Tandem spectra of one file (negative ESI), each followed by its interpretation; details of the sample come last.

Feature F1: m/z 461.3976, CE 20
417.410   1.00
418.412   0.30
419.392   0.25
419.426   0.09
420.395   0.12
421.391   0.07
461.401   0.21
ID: C30H53O3-; most likely C30H54O3 as [M-H]-. No structure assigned. Observed at 298 s.
Peak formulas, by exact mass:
461.401 C30H53O3- precursor
419.392 C28H51O2- loss of C2H2O
417.410 C29H53O- loss of CO2
Possible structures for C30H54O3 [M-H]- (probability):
CCCCCCCCCCCCCCCCCCCCCCCCCc1cc(O)cc(=O)o1 (in silico): 0.14
not listed: 0.86

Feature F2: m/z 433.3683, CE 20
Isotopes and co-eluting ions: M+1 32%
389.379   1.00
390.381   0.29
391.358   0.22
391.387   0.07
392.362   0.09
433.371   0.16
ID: C28H49O3-; most likely C28H50O3 as [M-H]-. No structure assigned. Observed at 273 s.
Peak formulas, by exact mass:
433.371 C28H49O3- precursor
391.358 C26H47O2- loss of C2H2O
389.379 C27H49O- loss of CO2
Possible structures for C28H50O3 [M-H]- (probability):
4-hydroxy-6-tricosylpyran-2-one, CCCCCCCCCCCCCCCCCCCCCCCc1cc(O)cc(=O)o1: 0.46
not listed: 0.54

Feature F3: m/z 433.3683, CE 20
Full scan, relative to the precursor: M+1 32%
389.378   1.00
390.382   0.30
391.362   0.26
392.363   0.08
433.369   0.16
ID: C28H49O3-; most likely C28H50O3 as [M-H]-. No structure assigned. Class: Pyrans. Observed at 273 s.
Peak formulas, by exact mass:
433.369 C28H49O3- precursor
389.378 C27H49O- loss of CO2
Possible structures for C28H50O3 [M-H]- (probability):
4-hydroxy-6-tricosylpyran-2-one, CCCCCCCCCCCCCCCCCCCCCCCc1cc(O)cc(=O)o1: 0.46
not listed: 0.54

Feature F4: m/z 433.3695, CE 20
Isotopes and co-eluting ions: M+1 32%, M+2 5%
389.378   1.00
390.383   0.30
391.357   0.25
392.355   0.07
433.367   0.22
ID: C28H49O3-; most likely C28H50O3 as [M-H]-. No structure assigned. Observed at 274 s.
Peak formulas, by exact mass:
433.367 C28H49O3- precursor
391.357 C26H47O2- loss of C2H2O
389.378 C27H49O- loss of CO2
Possible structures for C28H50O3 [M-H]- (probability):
4-hydroxy-6-tricosylpyran-2-one, CCCCCCCCCCCCCCCCCCCCCCCc1cc(O)cc(=O)o1: 0.46
not listed: 0.54

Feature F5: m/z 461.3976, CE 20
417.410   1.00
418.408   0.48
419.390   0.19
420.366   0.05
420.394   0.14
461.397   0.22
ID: C30H53O3-; most likely C30H54O3 as [M-H]-. No structure assigned. Observed at 297 s.
Peak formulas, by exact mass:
461.397 C30H53O3- precursor
419.390 C28H51O2- loss of C2H2O
417.410 C29H53O- loss of CO2
Possible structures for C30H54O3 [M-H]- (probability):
CCCCCCCCCCCCCCCCCCCCCCCCCc1cc(O)cc(=O)o1 (in silico): 0.14
not listed: 0.86

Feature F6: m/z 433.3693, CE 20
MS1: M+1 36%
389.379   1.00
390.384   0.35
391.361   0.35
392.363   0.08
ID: C28H49O3-; most likely C28H50O3 as [M-H]-. No structure assigned. Observed at 269 s.
Peak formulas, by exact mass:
391.361 C26H47O2- loss of C2H2O
389.379 C27H49O- loss of CO2
Possible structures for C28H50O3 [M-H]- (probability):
4-hydroxy-6-tricosylpyran-2-one, CCCCCCCCCCCCCCCCCCCCCCCc1cc(O)cc(=O)o1: 0.46
not listed: 0.54

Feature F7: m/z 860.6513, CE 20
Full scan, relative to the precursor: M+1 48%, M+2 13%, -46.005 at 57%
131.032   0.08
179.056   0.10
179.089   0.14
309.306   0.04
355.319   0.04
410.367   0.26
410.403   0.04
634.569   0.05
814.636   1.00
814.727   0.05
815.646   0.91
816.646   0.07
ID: C46H89NO10, [M+HCOO]-: HexCer 40:1;O4 or an isomer (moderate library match). Observed at 289 s.
Peak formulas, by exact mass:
814.636 C46H88NO10- loss of CH2O2
179.056 C6H11O6-

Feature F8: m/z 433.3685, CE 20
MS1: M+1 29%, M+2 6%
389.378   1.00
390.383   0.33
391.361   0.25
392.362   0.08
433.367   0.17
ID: C28H49O3-; most likely C28H50O3 as [M-H]-. No structure assigned. Observed at 269 s.
Peak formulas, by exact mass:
433.367 C28H49O3- precursor
391.361 C26H47O2- loss of C2H2O
389.378 C27H49O- loss of CO2
Possible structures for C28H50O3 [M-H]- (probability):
4-hydroxy-6-tricosylpyran-2-one, CCCCCCCCCCCCCCCCCCCCCCCc1cc(O)cc(=O)o1: 0.46
not listed: 0.54

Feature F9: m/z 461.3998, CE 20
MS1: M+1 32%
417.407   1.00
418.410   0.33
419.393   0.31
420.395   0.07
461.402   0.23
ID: C30H53O3-; most likely C30H54O3 as [M-H]-. No structure assigned. Observed at 298 s.
Peak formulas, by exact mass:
461.402 C30H53O3- precursor
419.393 C28H51O2- loss of C2H2O
417.407 C29H53O- loss of CO2
Possible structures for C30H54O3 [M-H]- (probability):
CCCCCCCCCCCCCCCCCCCCCCCCCc1cc(O)cc(=O)o1 (in silico): 0.14
not listed: 0.86

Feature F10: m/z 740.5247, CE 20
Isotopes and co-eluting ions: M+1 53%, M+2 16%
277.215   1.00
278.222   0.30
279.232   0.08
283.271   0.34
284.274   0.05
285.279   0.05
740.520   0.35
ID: C41H75NO8P-; most likely C41H76NO8P as [M-H]-. No structure assigned. Observed at 264 s.
Peak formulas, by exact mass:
740.520 C41H75NO8P- precursor
285.279 C18H37O2-
279.232 C18H31O2-
277.215 C18H29O2-

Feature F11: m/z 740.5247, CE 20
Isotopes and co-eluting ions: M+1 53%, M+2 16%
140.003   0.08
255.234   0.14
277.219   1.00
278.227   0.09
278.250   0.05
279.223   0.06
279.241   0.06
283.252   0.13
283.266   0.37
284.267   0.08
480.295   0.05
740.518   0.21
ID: C41H75NO8P-; most likely C41H76NO8P as [M-H]-. No structure assigned. Observed at 264 s.
Peak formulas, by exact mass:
740.518 C41H75NO8P- precursor
283.266 C18H35O2-
278.250 C18H32NO-
277.219 C18H29O2-
255.234 C16H31O2-

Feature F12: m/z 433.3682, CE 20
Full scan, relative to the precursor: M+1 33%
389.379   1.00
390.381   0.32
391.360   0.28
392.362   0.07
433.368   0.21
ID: C28H49O3-; most likely C28H50O3 as [M-H]-. No structure assigned. Observed at 272 s.
Peak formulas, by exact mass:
433.368 C28H49O3- precursor
391.360 C26H47O2- loss of C2H2O
389.379 C27H49O- loss of CO2
Possible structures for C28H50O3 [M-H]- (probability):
4-hydroxy-6-tricosylpyran-2-one, CCCCCCCCCCCCCCCCCCCCCCCc1cc(O)cc(=O)o1: 0.46
not listed: 0.54

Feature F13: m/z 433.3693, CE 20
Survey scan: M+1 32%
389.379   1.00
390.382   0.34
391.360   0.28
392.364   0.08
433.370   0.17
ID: C28H49O3-; most likely C28H50O3 as [M-H]-. No structure assigned. Observed at 271 s.
Peak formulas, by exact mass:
433.370 C28H49O3- precursor
391.360 C26H47O2- loss of C2H2O
389.379 C27H49O- loss of CO2
Possible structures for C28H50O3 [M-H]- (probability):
4-hydroxy-6-tricosylpyran-2-one, CCCCCCCCCCCCCCCCCCCCCCCc1cc(O)cc(=O)o1: 0.46
not listed: 0.54

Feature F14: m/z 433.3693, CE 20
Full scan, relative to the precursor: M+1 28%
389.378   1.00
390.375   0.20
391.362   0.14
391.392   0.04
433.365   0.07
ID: C28H49O3-; most likely C28H50O3 as [M-H]-. No structure assigned. Observed at 268 s.
Peak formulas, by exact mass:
433.365 C28H49O3- precursor
389.378 C27H49O- loss of CO2
Possible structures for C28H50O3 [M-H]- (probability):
4-hydroxy-6-tricosylpyran-2-one, CCCCCCCCCCCCCCCCCCCCCCCc1cc(O)cc(=O)o1: 0.46
not listed: 0.54

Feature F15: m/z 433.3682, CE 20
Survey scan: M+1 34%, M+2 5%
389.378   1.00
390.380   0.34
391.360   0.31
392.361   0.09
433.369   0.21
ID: C28H49O3-; most likely C28H50O3 as [M-H]-. No structure assigned. Class: Pyrans. Observed at 270 s.
Peak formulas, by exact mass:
433.369 C28H49O3- precursor
391.360 C26H47O2- loss of C2H2O
389.378 C27H49O- loss of CO2
Possible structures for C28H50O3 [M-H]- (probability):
4-hydroxy-6-tricosylpyran-2-one, CCCCCCCCCCCCCCCCCCCCCCCc1cc(O)cc(=O)o1: 0.46
not listed: 0.54

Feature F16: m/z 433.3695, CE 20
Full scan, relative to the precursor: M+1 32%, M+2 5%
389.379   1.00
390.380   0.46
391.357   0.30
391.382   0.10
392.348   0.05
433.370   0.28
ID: C28H49O3-; most likely C28H50O3 as [M-H]-. No structure assigned. Observed at 274 s.
Peak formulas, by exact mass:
433.370 C28H49O3- precursor
391.357 C26H47O2- loss of C2H2O
389.379 C27H49O- loss of CO2
Possible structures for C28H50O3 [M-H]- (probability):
4-hydroxy-6-tricosylpyran-2-one, CCCCCCCCCCCCCCCCCCCCCCCc1cc(O)cc(=O)o1: 0.46
not listed: 0.54

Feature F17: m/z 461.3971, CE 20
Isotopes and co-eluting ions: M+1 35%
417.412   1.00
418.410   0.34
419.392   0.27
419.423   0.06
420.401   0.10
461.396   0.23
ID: C30H53O3-; most likely C30H54O3 as [M-H]-. No structure assigned. Observed at 298 s.
Peak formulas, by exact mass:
461.396 C30H53O3- precursor
419.392 C28H51O2- loss of C2H2O
417.412 C29H53O- loss of CO2
Possible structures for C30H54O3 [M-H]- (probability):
CCCCCCCCCCCCCCCCCCCCCCCCCc1cc(O)cc(=O)o1 (in silico): 0.14
not listed: 0.86

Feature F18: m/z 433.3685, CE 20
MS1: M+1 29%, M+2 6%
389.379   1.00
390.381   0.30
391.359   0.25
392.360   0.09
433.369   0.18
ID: C28H49O3-; most likely C28H50O3 as [M-H]-. No structure assigned. Observed at 270 s.
Peak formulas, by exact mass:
433.369 C28H49O3- precursor
391.359 C26H47O2- loss of C2H2O
389.379 C27H49O- loss of CO2
Possible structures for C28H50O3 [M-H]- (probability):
4-hydroxy-6-tricosylpyran-2-one, CCCCCCCCCCCCCCCCCCCCCCCc1cc(O)cc(=O)o1: 0.46
not listed: 0.54

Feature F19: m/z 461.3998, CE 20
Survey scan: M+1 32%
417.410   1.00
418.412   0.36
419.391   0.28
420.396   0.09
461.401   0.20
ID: C30H53O3-; most likely C30H54O3 as [M-H]-. No structure assigned. Observed at 299 s.
Peak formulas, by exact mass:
461.401 C30H53O3- precursor
419.391 C28H51O2- loss of C2H2O
417.410 C29H53O- loss of CO2
Possible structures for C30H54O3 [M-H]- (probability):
CCCCCCCCCCCCCCCCCCCCCCCCCc1cc(O)cc(=O)o1 (in silico): 0.14
not listed: 0.86

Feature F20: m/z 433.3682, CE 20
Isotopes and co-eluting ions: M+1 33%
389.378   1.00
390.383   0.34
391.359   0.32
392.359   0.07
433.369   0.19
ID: C28H49O3-; most likely C28H50O3 as [M-H]-. No structure assigned. Class: Pyrans. Observed at 272 s.
Peak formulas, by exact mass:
433.369 C28H49O3- precursor
391.359 C26H47O2- loss of C2H2O
389.378 C27H49O- loss of CO2
Possible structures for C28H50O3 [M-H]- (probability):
4-hydroxy-6-tricosylpyran-2-one, CCCCCCCCCCCCCCCCCCCCCCCc1cc(O)cc(=O)o1: 0.46
not listed: 0.54

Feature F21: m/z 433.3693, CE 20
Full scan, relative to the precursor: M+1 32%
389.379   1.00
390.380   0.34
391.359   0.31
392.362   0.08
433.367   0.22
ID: C28H49O3-; most likely C28H50O3 as [M-H]-. No structure assigned. Observed at 271 s.
Peak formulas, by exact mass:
433.367 C28H49O3- precursor
391.359 C26H47O2- loss of C2H2O
389.379 C27H49O- loss of CO2
Possible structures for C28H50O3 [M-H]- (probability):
4-hydroxy-6-tricosylpyran-2-one, CCCCCCCCCCCCCCCCCCCCCCCc1cc(O)cc(=O)o1: 0.46
not listed: 0.54

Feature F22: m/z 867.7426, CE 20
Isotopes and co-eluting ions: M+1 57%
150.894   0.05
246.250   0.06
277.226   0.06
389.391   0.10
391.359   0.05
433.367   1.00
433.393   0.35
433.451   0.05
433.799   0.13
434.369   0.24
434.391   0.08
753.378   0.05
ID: Ion formula C56H99O6-; adduct and structure open. Another ion of the same compound would help confirm this. Observed at 271 s.
Peak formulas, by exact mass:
433.393 C25H53O5-
433.367 C28H49O3-
391.359 C26H47O2-

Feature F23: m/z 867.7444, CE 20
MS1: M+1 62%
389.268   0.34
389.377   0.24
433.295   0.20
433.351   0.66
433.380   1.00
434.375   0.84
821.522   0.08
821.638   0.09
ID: C56H99O6-; most likely C28H50O3 as [2M-H]-. No structure assigned. Another ion of the same compound would help confirm this. Observed at 271 s.
Peak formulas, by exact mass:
433.380 C32H49-
433.295 C26H41O5-
389.377 C27H49O-
389.268 C24H37O4-

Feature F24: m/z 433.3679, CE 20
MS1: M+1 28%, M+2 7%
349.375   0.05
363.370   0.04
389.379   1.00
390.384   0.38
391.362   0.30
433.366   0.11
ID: C28H49O3-; most likely C28H50O3 as [M-H]-. No structure assigned. Observed at 275 s.
Peak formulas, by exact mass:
433.366 C28H49O3- precursor
391.362 C26H47O2- loss of C2H2O
389.379 C27H49O- loss of CO2
Possible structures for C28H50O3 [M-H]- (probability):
4-hydroxy-6-tricosylpyran-2-one, CCCCCCCCCCCCCCCCCCCCCCCc1cc(O)cc(=O)o1: 0.46
not listed: 0.54

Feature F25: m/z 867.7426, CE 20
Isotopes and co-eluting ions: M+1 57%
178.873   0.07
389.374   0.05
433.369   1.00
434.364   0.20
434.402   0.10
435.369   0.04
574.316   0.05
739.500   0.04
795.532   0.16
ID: Ion formula C56H99O6-; adduct and structure open. Another ion of the same compound would help confirm this. Observed at 270 s.
Peak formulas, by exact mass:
433.369 C28H49O3-
389.374 C27H49O-

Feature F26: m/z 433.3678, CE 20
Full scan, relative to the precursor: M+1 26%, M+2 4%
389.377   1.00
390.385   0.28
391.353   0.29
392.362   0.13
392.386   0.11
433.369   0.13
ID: C28H49O3-; most likely C28H50O3 as [M-H]-. No structure assigned. Class: Pyrans. Observed at 275 s.
Peak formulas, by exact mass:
433.369 C28H49O3- precursor
389.377 C27H49O- loss of CO2
Possible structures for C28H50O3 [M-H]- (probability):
4-hydroxy-6-tricosylpyran-2-one, CCCCCCCCCCCCCCCCCCCCCCCc1cc(O)cc(=O)o1: 0.46
not listed: 0.54

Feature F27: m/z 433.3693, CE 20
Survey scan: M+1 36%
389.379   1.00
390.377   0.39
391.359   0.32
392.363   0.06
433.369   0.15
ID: C28H49O3-; most likely C28H50O3 as [M-H]-. No structure assigned. Observed at 269 s.
Peak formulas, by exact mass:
433.369 C28H49O3- precursor
391.359 C26H47O2- loss of C2H2O
389.379 C27H49O- loss of CO2
Possible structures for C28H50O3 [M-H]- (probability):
4-hydroxy-6-tricosylpyran-2-one, CCCCCCCCCCCCCCCCCCCCCCCc1cc(O)cc(=O)o1: 0.46
not listed: 0.54

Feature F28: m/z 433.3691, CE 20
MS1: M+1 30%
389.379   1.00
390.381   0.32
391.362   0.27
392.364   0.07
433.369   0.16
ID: C28H49O3-; most likely C28H50O3 as [M-H]-. No structure assigned. Observed at 273 s.
Peak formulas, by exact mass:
433.369 C28H49O3- precursor
391.362 C26H47O2- loss of C2H2O
389.379 C27H49O- loss of CO2
Possible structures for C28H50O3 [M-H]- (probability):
4-hydroxy-6-tricosylpyran-2-one, CCCCCCCCCCCCCCCCCCCCCCCc1cc(O)cc(=O)o1: 0.46
not listed: 0.54

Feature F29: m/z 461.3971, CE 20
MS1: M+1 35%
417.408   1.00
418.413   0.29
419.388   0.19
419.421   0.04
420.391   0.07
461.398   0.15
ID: C30H53O3-; most likely C30H54O3 as [M-H]-. No structure assigned. Observed at 298 s.
Peak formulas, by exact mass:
461.398 C30H53O3- precursor
419.388 C28H51O2- loss of C2H2O
417.408 C29H53O- loss of CO2
Possible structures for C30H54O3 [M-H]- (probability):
CCCCCCCCCCCCCCCCCCCCCCCCCc1cc(O)cc(=O)o1 (in silico): 0.14
not listed: 0.86

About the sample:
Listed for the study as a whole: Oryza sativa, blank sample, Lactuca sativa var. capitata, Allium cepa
Acquired on: Waters Xevo G2 Q-Tof
Sample: organism: Actinidia deliciosa; tissue: pericarp
Study: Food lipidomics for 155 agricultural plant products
